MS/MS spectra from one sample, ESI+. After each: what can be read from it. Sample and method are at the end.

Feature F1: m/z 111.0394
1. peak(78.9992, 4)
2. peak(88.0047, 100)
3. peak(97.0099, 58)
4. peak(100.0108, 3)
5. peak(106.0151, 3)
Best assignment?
No confident match or formula. Observed at 396 s.

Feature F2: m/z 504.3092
1. peak(62.0607, 34) = C2H8NO+
2. peak(67.0548, 23) = C5H7+
3. peak(79.0547, 15) = C6H7+
4. peak(81.0704, 21) = C6H9+
5. peak(93.0704, 21) = C7H9+
6. peak(95.0859, 14) = C7H11+
7. peak(98.9845, 11) = H4O4P+
8. peak(332.2929, 10)
9. peak(363.2888, 100) = C23H39O3+
10. peak(486.2962, 10)
Which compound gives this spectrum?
Lipid: LPE 20:3 (C25H46NO7P, [M+H]+). The chain is known only by its carbons and double bonds. Observed at 394 s.

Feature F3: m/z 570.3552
1. peak(60.0815, 18) = C3H10N+
2. peak(71.0735, 6)
3. peak(86.0969, 52) = C5H12N+
4. peak(98.9845, 5) = H4O4P+
5. peak(104.1073, 100) = C5H14NO+
6. peak(124.9999, 29) = C2H6O4P+
7. peak(184.0733, 98) = C5H15NO4P+
8. peak(552.3442, 6) = C30H51NO6P+ (H2O lost)
9. peak(570.3547, 25) = precursor
Annotation?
lysophosphatidylcholine; LPC 22:5; C30H52NO7P; [M+H]+. Observed at 395 s.

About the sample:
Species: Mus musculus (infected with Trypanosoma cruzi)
MS platform: Q Exactive
Study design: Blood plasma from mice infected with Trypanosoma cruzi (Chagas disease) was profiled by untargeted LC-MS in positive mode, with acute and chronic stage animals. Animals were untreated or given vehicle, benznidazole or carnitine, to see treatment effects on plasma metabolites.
Method: polar C18, positive mode, Q Exactive
Health: acute Chagas disease
Extract: methanol (100%)
Latitude and longitude as deposited: 35.19 N, 97.44 W
Material: blood plasma
Treatment: benznidazole
Data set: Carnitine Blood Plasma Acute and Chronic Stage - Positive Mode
